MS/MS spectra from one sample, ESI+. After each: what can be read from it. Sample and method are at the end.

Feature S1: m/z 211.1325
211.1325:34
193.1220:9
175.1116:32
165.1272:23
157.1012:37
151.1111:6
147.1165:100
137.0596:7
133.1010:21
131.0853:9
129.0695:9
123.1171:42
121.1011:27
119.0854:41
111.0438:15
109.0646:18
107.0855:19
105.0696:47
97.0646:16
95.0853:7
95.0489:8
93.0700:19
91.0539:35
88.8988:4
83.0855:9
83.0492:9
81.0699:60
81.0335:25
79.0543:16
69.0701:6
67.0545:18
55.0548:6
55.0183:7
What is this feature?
Composition C12H19O3+; not identified further. Elutes at 4.0 min.
Assigned peaks: 55.0183 C3H3O+ (loss of C9H16O2) | 55.0548 C4H7+ (loss of C8H12O3) | 67.0545 C5H7+ (loss of C7H12O3) | 69.0701 C5H9+ (loss of C7H10O3) | 79.0543 C6H7+ (loss of C6H12O3) | 81.0335 C5H5O+ (loss of C7H14O2) | 81.0699 C6H9+ (loss of C6H10O3) | 83.0492 C5H7O+ (loss of C7H12O2) | 83.0855 C6H11+ (loss of C6H8O3) | 91.0539 C7H7+ (loss of C5H12O3) | 93.0700 C7H9+ (loss of C5H10O3) | 95.0489 C6H7O+ (loss of C6H12O2) | 95.0853 C7H11+ (loss of C5H8O3) | 97.0646 C6H9O+ (loss of C6H10O2) | 105.0696 C8H9+ (loss of C4H10O3) | 107.0855 C8H11+ (loss of C4H8O3) | 109.0646 C7H9O+ (loss of C5H10O2) | 111.0438 C6H7O2+ (loss of C6H12O) | 119.0854 C9H11+ (loss of C3H8O3) | 121.1011 C9H13+ (loss of C3H6O3) | 123.1171 C9H15+ (loss of C3H4O3) | 129.0695 C10H9+ (loss of C2H10O3) | 131.0853 C10H11+ (loss of C2H8O3) | 133.1010 C10H13+ (loss of C2H6O3) | 137.0596 C8H9O2+ (loss of C4H10O) | 147.1165 C11H15+ (loss of CH2O2 + H2O) | 151.1111 C10H15O+ (loss of C2H4O2) | 157.1012 C12H13+ (loss of 3 H2O) | 165.1272 C11H17O+ (loss of CH2O2) | 175.1116 C12H15O+ (loss of 2 H2O) | 193.1220 C12H17O2+ (loss of H2O) | 211.1325 precursor

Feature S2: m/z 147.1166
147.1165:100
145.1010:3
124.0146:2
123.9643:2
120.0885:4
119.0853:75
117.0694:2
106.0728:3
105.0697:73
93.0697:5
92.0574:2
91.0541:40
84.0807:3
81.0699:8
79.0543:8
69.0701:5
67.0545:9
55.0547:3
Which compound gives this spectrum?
Composition C11H15+; not identified further. May be an in-source fragment of S1. Elutes at 4.0 min.
Assigned peaks: 55.0547 C4H7+ (loss of C7H8) | 67.0545 C5H7+ (loss of C6H8) | 69.0701 C5H9+ (loss of C6H6) | 79.0543 C6H7+ (loss of C5H8) | 81.0699 C6H9+ (loss of C5H6) | 91.0541 C7H7+ (loss of C4H8) | 93.0697 C7H9+ (loss of C4H6) | 105.0697 C8H9+ (loss of C3H6) | 119.0853 C9H11+ (loss of C2H4) | 147.1165 precursor

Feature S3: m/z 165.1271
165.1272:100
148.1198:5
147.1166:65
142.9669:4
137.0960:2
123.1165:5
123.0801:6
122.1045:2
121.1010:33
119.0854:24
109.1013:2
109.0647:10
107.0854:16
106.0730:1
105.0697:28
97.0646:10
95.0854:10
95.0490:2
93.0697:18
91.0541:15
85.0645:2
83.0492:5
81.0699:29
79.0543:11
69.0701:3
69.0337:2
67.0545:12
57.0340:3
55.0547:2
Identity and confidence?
Composition C11H17O+; not identified further. Class: Organooxygen compounds. Elutes at 4.0 min.
Assigned peaks: 57.0340 C3H5O+ (loss of C8H12) | 67.0545 C5H7+ (loss of C6H10O) | 69.0701 C5H9+ (loss of C6H8O) | 79.0543 C6H7+ (loss of C5H10O) | 81.0699 C6H9+ (loss of C5H8O) | 83.0492 C5H7O+ (loss of C6H10) | 91.0541 C7H7+ (loss of C4H10O) | 93.0697 C7H9+ (loss of C4H8O) | 95.0854 C7H11+ (loss of C4H6O) | 97.0646 C6H9O+ (loss of C5H8) | 105.0697 C8H9+ (loss of C3H8O) | 107.0854 C8H11+ (loss of C3H6O) | 109.0647 C7H9O+ (loss of C4H8) | 119.0854 C9H11+ (loss of C2H6O) | 121.1010 C9H13+ (loss of C2H4O) | 123.0801 C8H11O+ (loss of C3H6) | 123.1165 C9H15+ (loss of C2H2O) | 147.1166 C11H15+ (loss of H2O) | 165.1272 precursor

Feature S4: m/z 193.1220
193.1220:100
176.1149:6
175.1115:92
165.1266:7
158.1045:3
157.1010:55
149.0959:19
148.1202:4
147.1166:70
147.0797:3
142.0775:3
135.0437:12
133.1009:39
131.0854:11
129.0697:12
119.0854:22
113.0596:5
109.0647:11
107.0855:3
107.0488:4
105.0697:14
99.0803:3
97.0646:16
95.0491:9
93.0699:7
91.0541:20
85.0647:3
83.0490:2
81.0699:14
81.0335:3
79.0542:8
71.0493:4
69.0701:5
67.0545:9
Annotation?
Composition C12H17O2+; not identified further. Elutes at 4.1 min.
Assigned peaks: 67.0545 C5H7+ (loss of C7H10O2) | 69.0701 C5H9+ (loss of C7H8O2) | 71.0493 C4H7O+ (loss of C8H10O) | 79.0542 C6H7+ (loss of C6H10O2) | 81.0699 C6H9+ (loss of C6H8O2) | 91.0541 C7H7+ (loss of C5H10O2) | 93.0699 C7H9+ (loss of C5H8O2) | 95.0491 C6H7O+ (loss of C6H10O) | 97.0646 C6H9O+ (loss of C6H8O) | 105.0697 C8H9+ (loss of C4H8O2) | 109.0647 C7H9O+ (loss of C5H8O) | 113.0596 C6H9O2+ (loss of C6H8) | 119.0854 C9H11+ (loss of C3H6O2) | 129.0697 C10H9+ (loss of C2H8O2) | 131.0854 C10H11+ (loss of C2H6O2) | 133.1009 C10H13+ (loss of C2H4O2) | 135.0437 C8H7O2+ (loss of C4H10) | 147.1166 C11H15+ (loss of CH2O2) | 149.0959 C10H13O+ (loss of C2H4O) | 157.1010 C12H13+ (loss of 2 H2O) | 165.1266 C11H17O+ (loss of CO) | 175.1115 C12H15O+ (loss of H2O) | 193.1220 precursor

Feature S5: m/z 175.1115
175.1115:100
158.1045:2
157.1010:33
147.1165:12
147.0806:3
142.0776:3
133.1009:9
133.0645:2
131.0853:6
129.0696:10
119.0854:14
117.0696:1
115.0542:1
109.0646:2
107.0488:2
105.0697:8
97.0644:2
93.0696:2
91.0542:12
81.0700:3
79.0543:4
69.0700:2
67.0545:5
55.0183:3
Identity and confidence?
Composition C12H15O+; not identified further. Possibly formed in the source. Elutes at 4.1 min.
Assigned peaks: 55.0183 C3H3O+ (loss of C9H12) | 67.0545 C5H7+ (loss of C7H8O) | 69.0700 C5H9+ (loss of C7H6O) | 79.0543 C6H7+ (loss of C6H8O) | 81.0700 C6H9+ (loss of C6H6O) | 91.0542 C7H7+ (loss of C5H8O) | 93.0696 C7H9+ (loss of C5H6O) | 97.0644 C6H9O+ (loss of C6H6) | 105.0697 C8H9+ (loss of C4H6O) | 107.0488 C7H7O+ (loss of C5H8) | 109.0646 C7H9O+ (loss of C5H6) | 119.0854 C9H11+ (loss of C3H4O) | 129.0696 C10H9+ (loss of C2H6O) | 131.0853 C10H11+ (loss of C2H4O) | 133.0645 C9H9O+ (loss of C3H6) | 133.1009 C10H13+ (loss of C2H2O) | 147.0806 C10H11O+ (loss of C2H4) | 147.1165 C11H15+ (loss of CO) | 157.1010 C12H13+ (loss of H2O) | 175.1115 precursor

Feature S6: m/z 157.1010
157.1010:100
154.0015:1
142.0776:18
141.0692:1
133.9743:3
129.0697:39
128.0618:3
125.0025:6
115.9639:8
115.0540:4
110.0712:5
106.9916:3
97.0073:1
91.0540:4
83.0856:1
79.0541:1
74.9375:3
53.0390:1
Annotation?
Composition C12H13+; not identified further. Elutes at 4.1 min.
Assigned peaks: 91.0540 C7H7+ (loss of C5H6) | 115.0540 C9H7+ (loss of C3H6) | 129.0697 C10H9+ (loss of C2H4) | 142.0776 C11H10+• | 157.1010 precursor

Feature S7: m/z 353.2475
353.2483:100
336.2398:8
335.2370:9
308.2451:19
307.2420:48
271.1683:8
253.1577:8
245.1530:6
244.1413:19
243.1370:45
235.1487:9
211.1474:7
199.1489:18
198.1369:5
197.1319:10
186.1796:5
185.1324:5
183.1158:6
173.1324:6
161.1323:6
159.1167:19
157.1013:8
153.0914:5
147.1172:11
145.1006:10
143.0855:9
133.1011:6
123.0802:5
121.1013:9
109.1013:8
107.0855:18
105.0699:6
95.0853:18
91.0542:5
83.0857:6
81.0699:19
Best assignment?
Best ion formula, uncertain: C24H33O2+. Elutes at 4.1 min.
Assigned peaks: 81.0699 C6H9+ | 83.0857 C6H11+ | 91.0542 C7H7+ | 95.0853 C7H11+ | 105.0699 C8H9+ | 107.0855 C8H11+ | 109.1013 C8H13+ | 121.1013 C9H13+ | 123.0802 C8H11O+ | 133.1011 C10H13+ | 143.0855 C11H11+ | 145.1006 C11H13+ | 147.1172 C11H15+ | 153.0914 C9H13O2+ | 157.1013 C12H13+ (loss of C12H20O2) | 159.1167 C12H15+ (loss of C12H18O2) | 161.1323 C12H17+ (loss of C12H16O2) | 173.1324 C13H17+ (loss of C11H16O2) | 183.1158 C14H15+ (loss of C10H18O2) | 185.1324 C14H17+ (loss of C10H16O2) | 197.1319 C15H17+ (loss of C9H16O2) | 199.1489 C15H19+ (loss of C9H14O2) | 211.1474 C16H19+ (loss of C8H14O2) | 235.1487 C18H19+ (loss of C6H14O2) | 243.1370 C16H19O2+ (loss of C8H14) | 245.1530 C16H21O2+ (loss of C8H12) | 253.1577 C18H21O+ (loss of C6H12O) | 271.1683 C18H23O2+ (loss of C6H10) | 307.2420 C23H31+ (loss of CH2O2) | 335.2370 C24H31O+ (loss of H2O) | 353.2483 precursor

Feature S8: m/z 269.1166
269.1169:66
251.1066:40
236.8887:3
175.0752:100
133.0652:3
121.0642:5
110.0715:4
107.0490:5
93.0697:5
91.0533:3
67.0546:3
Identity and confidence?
Composition C17H17O3+; not identified further. Elutes at 4.1 min.
Assigned peaks: 93.0697 C7H9+ (loss of C10H8O3) | 107.0490 C7H7O+ (loss of C10H10O2) | 121.0642 C8H9O+ (loss of C9H8O2) | 175.0752 C11H11O2+ (loss of C6H6O) | 251.1066 C17H15O2+ (loss of H2O) | 269.1169 precursor

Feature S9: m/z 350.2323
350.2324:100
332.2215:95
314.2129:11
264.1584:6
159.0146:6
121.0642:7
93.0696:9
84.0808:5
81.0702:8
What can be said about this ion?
Composition C20H32NO4+; not identified further. Elutes at 4.2 min.
Assigned peaks: 81.0702 C6H9+ | 84.0808 C5H10N+ | 93.0696 C7H9+ | 121.0642 C8H9O+ | 264.1584 C15H22NO3+ (loss of C5H10O) | 332.2215 C20H30NO3+ (loss of H2O) | 350.2324 precursor

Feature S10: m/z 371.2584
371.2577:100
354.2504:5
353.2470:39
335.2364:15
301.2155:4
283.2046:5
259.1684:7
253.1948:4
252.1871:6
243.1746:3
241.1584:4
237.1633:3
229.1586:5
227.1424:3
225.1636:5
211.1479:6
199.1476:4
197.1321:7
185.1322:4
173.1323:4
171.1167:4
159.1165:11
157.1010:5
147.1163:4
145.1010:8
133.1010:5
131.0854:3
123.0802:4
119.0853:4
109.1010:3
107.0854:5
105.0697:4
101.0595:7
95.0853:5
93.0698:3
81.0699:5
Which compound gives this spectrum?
Composition C24H35O3+; not identified further. Class: Steroids and steroid derivatives. Elutes at 4.2 min.
Assigned peaks: 81.0699 C6H9+ | 93.0698 C7H9+ | 95.0853 C7H11+ | 101.0595 C5H9O2+ | 105.0697 C8H9+ | 107.0854 C8H11+ | 109.1010 C8H13+ | 119.0853 C9H11+ | 123.0802 C8H11O+ | 131.0854 C10H11+ | 133.1010 C10H13+ | 145.1010 C11H13+ | 147.1163 C11H15+ | 157.1010 C12H13+ | 159.1165 C12H15+ | 171.1167 C13H15+ | 173.1323 C13H17+ (loss of C11H18O3) | 185.1322 C14H17+ (loss of C10H18O3) | 197.1321 C15H17+ (loss of C9H18O3) | 199.1476 C15H19+ (loss of C9H16O3) | 211.1479 C16H19+ (loss of C8H16O3) | 225.1636 C17H21+ (loss of C7H14O3) | 227.1424 C16H19O+ (loss of C8H16O2) | 229.1586 C16H21O+ (loss of C8H14O2) | 237.1633 C18H21+ (loss of C6H14O3) | 241.1584 C17H21O+ (loss of C7H14O2) | 243.1746 C17H23O+ (loss of C7H12O2) | 252.1871 C19H24+• | 253.1948 C19H25+ (loss of C5H10O3) | 259.1684 C17H23O2+ (loss of C7H12O) | 283.2046 C20H27O+ (loss of C4H8O2) | 301.2155 C20H29O2+ (loss of C4H6O) | 335.2364 C24H31O+ (loss of 2 H2O) | 353.2470 C24H33O2+ (loss of H2O) | 371.2577 precursor

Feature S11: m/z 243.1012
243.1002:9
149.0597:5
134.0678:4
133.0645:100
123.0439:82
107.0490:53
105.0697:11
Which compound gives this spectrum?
Neutral formula C15H14O3 ([M+H]+); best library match Equol, SMILES Oc1ccc(C2COc3cc(O)ccc3C2)cc1. Elutes at 4.2 min.
Assigned peaks: 105.0697 C8H9+ (loss of C7H6O3) | 107.0490 C7H7O+ hydroxybenzyl | 123.0439 C7H7O2+ (loss of C8H8O) | 133.0645 C9H9O+ (loss of C6H6O2) | 149.0597 C9H9O2+ from *C1COc2cc(O)ccc2C1 | 243.1002 precursor

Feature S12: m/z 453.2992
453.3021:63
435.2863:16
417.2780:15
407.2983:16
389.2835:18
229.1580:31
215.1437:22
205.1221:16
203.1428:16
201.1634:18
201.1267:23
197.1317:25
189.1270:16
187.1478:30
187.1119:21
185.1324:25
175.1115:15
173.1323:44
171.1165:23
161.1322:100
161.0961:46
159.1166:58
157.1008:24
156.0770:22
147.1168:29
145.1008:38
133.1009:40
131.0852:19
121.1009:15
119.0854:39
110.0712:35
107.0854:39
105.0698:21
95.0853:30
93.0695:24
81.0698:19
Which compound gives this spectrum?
Composition C29H41O4+; not identified further. Elutes at 4.2 min.
Assigned peaks: 81.0698 C6H9+ | 93.0695 C7H9+ | 95.0853 C7H11+ | 105.0698 C8H9+ | 107.0854 C8H11+ | 119.0854 C9H11+ | 121.1009 C9H13+ | 131.0852 C10H11+ | 133.1009 C10H13+ | 145.1008 C11H13+ | 147.1168 C11H15+ | 157.1008 C12H13+ | 159.1166 C12H15+ | 161.0961 C11H13O+ | 161.1322 C12H17+ | 171.1165 C13H15+ | 173.1323 C13H17+ | 175.1115 C12H15O+ | 185.1324 C14H17+ | 187.1119 C13H15O+ | 187.1478 C14H19+ | 189.1270 C13H17O+ | 197.1317 C15H17+ | 201.1267 C14H17O+ | 201.1634 C15H21+ | 203.1428 C14H19O+ | 205.1221 C13H17O2+ | 215.1437 C15H19O+ | 229.1580 C16H21O+ | 389.2835 C28H37O+ (loss of CH2O2 + H2O) | 417.2780 C29H37O2+ (loss of 2 H2O) | 453.3021 precursor

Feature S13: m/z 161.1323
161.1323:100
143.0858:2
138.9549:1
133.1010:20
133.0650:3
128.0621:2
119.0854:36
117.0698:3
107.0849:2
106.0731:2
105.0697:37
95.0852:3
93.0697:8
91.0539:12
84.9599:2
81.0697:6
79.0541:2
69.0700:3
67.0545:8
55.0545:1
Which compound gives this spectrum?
Composition C12H17+; not identified further. Elutes at 4.2 min.
Assigned peaks: 67.0545 C5H7+ (loss of C7H10) | 69.0700 C5H9+ (loss of C7H8) | 79.0541 C6H7+ (loss of C6H10) | 81.0697 C6H9+ (loss of C6H8) | 91.0539 C7H7+ (loss of C5H10) | 93.0697 C7H9+ (loss of C5H8) | 95.0852 C7H11+ (loss of C5H6) | 105.0697 C8H9+ (loss of C4H8) | 107.0849 C8H11+ (loss of C4H6) | 117.0698 C9H9+ (loss of C3H8) | 119.0854 C9H11+ (loss of C3H6) | 133.1010 C10H13+ (loss of C2H4) | 161.1323 precursor

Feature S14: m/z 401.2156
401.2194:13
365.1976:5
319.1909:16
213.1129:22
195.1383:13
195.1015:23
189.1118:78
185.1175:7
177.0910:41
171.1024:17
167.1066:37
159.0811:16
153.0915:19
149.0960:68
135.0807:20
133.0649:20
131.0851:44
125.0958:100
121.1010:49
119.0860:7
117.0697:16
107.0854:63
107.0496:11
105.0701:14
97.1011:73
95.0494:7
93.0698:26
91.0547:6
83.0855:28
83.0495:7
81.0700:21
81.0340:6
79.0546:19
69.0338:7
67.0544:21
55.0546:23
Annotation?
C20H33O8+; most likely C20H32O8 as [M+H]+. No structure assigned. Elutes at 4.3 min.
Assigned peaks: 55.0546 C4H7+ | 67.0544 C5H7+ | 69.0338 C4H5O+ | 79.0546 C6H7+ | 81.0340 C5H5O+ | 81.0700 C6H9+ | 83.0495 C5H7O+ | 83.0855 C6H11+ | 91.0547 C7H7+ | 93.0698 C7H9+ | 95.0494 C6H7O+ | 97.1011 C7H13+ | 105.0701 C8H9+ | 107.0496 C7H7O+ | 107.0854 C8H11+ | 117.0697 C9H9+ | 119.0860 C9H11+ | 121.1010 C9H13+ | 125.0958 C8H13O+ | 131.0851 C10H11+ | 133.0649 C9H9O+ | 135.0807 C9H11O+ | 149.0960 C10H13O+ | 153.0915 C9H13O2+ | 159.0811 C11H11O+ | 167.1066 C10H15O2+ | 171.1024 C9H15O3+ | 177.0910 C11H13O2+ | 185.1175 C10H17O3+ | 189.1118 C9H17O4+ | 195.1015 C11H15O3+ | 195.1383 C12H19O2+ | 319.1909 C19H27O4+ (loss of CH6O4) | 401.2194 precursor

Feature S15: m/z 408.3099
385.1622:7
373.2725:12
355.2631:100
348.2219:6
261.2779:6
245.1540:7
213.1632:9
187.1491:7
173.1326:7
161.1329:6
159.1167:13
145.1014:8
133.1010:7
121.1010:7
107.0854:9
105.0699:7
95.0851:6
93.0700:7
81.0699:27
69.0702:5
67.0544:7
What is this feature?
Composition C24H42NO4+; not identified further. Class: Steroids and steroid derivatives. Elutes at 4.3 min.
Ranked candidates for C24H38O4 [M+NH4]+: Apocholic acid, CC(CCC(=O)O)C1CCC2=C3CCC4CC(O)CCC4(C)C3CC(O)C21C 0.37 | 7alpha-hydroxy-3-oxo-5beta-cholan-24-oate, CC(CCC(=O)O)C1CCC2C3C(O)CC4CC(=O)CCC4(C)C3CCC12C 0.07 | other 0.56
Assigned peaks: 67.0544 C5H7+ | 69.0702 C5H9+ | 81.0699 C6H9+ | 93.0700 C7H9+ | 95.0851 C7H11+ | 105.0699 C8H9+ | 107.0854 C8H11+ | 121.1010 C9H13+ | 133.1010 C10H13+ | 145.1014 C11H13+ | 159.1167 C12H15+ | 161.1329 C12H17+ | 173.1326 C13H17+ | 213.1632 C16H21+ (loss of C8H21NO4) | 355.2631 C24H35O2+ (loss of 2 H2O + NH3) | 373.2725 C24H37O3+ (loss of H2O + NH3)

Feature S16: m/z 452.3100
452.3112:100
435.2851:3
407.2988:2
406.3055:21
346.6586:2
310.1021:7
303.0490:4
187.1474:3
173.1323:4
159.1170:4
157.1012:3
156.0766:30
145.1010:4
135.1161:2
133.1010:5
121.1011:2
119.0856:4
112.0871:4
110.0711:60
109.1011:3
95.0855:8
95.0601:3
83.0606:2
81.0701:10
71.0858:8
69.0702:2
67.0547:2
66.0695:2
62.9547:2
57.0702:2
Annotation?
C24H42N3O5+; most likely C24H41N3O5 as [M+H]+. No structure assigned. Class: Carboxylic acids and derivatives. Elutes at 4.3 min.
Ranked candidates for C24H41N3O5 [M+H]+: O=C(O)CCCCCCCCCCCCCCCCC(=O)NC(Cc1cnc[nH]1)C(=O)O (in silico) 0.12 | O=C(CCCCCCCC1OC1CCCCCCCCO)NC(Cc1cnc[nH]1)C(=O)O (in silico) 0.04 | other 0.84
Assigned peaks: 57.0702 C4H9+ | 71.0858 C5H11+ | 81.0701 C6H9+ | 83.0606 C4H7N2+ | 95.0601 C5H7N2+ | 95.0855 C7H11+ | 109.1011 C8H13+ | 110.0711 C5H8N3+ | 112.0871 C5H10N3+ | 119.0856 C9H11+ | 121.1011 C9H13+ | 133.1010 C10H13+ | 145.1010 C11H13+ | 156.0766 C6H10N3O2+ | 157.1012 C12H13+ | 159.1170 C12H15+ | 173.1323 C13H17+ | 187.1474 C14H19+ | 406.3055 C23H40N3O3+ (loss of CH2O2) | 435.2851 C24H39N2O5+ (loss of NH3) | 452.3112 precursor

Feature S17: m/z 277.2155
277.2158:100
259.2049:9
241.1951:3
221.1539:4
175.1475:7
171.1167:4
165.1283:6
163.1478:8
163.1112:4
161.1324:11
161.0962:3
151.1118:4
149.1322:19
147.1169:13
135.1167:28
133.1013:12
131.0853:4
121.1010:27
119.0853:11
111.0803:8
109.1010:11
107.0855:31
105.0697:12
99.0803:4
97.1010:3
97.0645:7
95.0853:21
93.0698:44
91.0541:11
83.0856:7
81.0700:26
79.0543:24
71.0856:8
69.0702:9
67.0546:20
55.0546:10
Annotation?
Composition C18H29O2+; not identified further. Elutes at 4.4 min.
Assigned peaks: 55.0546 C4H7+ | 67.0546 C5H7+ | 69.0702 C5H9+ | 71.0856 C5H11+ | 79.0543 C6H7+ (loss of C12H22O2) | 81.0700 C6H9+ (loss of C12H20O2) | 83.0856 C6H11+ (loss of C12H18O2) | 91.0541 C7H7+ (loss of C11H22O2) | 93.0698 C7H9+ (loss of C11H20O2) | 95.0853 C7H11+ (loss of C11H18O2) | 97.0645 C6H9O+ (loss of C12H20O) | 97.1010 C7H13+ (loss of C11H16O2) | 99.0803 C6H11O+ (loss of C12H18O) | 105.0697 C8H9+ (loss of C10H20O2) | 107.0855 C8H11+ (loss of C10H18O2) | 109.1010 C8H13+ (loss of C10H16O2) | 111.0803 C7H11O+ (loss of C11H18O) | 119.0853 C9H11+ (loss of C9H18O2) | 121.1010 C9H13+ (loss of C9H16O2) | 131.0853 C10H11+ (loss of C8H18O2) | 133.1013 C10H13+ (loss of C8H16O2) | 135.1167 C10H15+ (loss of C8H14O2) | 147.1169 C11H15+ (loss of C7H14O2) | 149.1322 C11H17+ (loss of C7H12O2) | 151.1118 C10H15O+ (loss of C8H14O) | 161.0962 C11H13O+ (loss of C7H16O) | 161.1324 C12H17+ (loss of C6H12O2) | 163.1112 C11H15O+ (loss of C7H14O) | 163.1478 C12H19+ (loss of C6H10O2) | 175.1475 C13H19+ (loss of C5H10O2) | 221.1539 C14H21O2+ (loss of C4H8) | 241.1951 C18H25+ (loss of 2 H2O) | 259.2049 C18H27O+ (loss of H2O) | 277.2158 precursor

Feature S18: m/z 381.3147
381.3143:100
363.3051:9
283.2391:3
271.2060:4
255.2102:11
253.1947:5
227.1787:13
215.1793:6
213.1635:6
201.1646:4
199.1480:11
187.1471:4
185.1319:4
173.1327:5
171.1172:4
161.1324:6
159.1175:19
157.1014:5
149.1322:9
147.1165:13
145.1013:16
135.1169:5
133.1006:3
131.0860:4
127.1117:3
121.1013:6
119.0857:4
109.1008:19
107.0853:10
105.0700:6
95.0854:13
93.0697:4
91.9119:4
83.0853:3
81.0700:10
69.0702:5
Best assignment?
Composition C27H41O+; not identified further. Class: Steroids and steroid derivatives. Elutes at 4.4 min.
Ranked candidates: Secalciferol, C=C1CCC(O)CC1=CC=C1CCCC2(C)C1CCC2C(C)CCC(O)C(C)(C)O as [M+H-2H2O]+ 0.07 | C=C(C)C=CC=C(C)C1=CCC2C3CCC4CC(O)CCC4(C)C3CCC12C as [M+H]+ 0.06 | other 0.87
Assigned peaks: 69.0702 C5H9+ | 81.0700 C6H9+ | 83.0853 C6H11+ | 93.0697 C7H9+ | 95.0854 C7H11+ | 105.0700 C8H9+ | 107.0853 C8H11+ | 109.1008 C8H13+ | 119.0857 C9H11+ | 121.1013 C9H13+ | 127.1117 C8H15O+ | 131.0860 C10H11+ | 133.1006 C10H13+ | 135.1169 C10H15+ | 145.1013 C11H13+ | 147.1165 C11H15+ | 149.1322 C11H17+ | 157.1014 C12H13+ | 159.1175 C12H15+ | 161.1324 C12H17+ | 171.1172 C13H15+ | 173.1327 C13H17+ | 185.1319 C14H17+ (loss of C13H24O) | 187.1471 C14H19+ (loss of C13H22O) | 199.1480 C15H19+ (loss of C12H22O) | 213.1635 C16H21+ (loss of C11H20O) | 215.1793 C16H23+ (loss of C11H18O) | 227.1787 C17H23+ (loss of C10H18O) | 253.1947 C19H25+ (loss of C8H16O) | 255.2102 C19H27+ (loss of C8H14O) | 271.2060 C19H27O+ (loss of C8H14) | 363.3051 C27H39+ (loss of H2O) | 381.3143 precursor

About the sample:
Organism: Mus musculus
Instrument: Q Exactive
Study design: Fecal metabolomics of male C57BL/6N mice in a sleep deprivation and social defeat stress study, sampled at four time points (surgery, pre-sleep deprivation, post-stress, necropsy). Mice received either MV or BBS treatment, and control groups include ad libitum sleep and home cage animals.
Time: post stress
Method: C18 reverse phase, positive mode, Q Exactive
Material: stool
Latitude and longitude as deposited: 42.06 N, 87.67 W
Strain: C57BL/6N
Treatment: MV
Sleep: sleep deprivation
Extract: methanol-water (1:1)
Title: ONR Primary - Stool
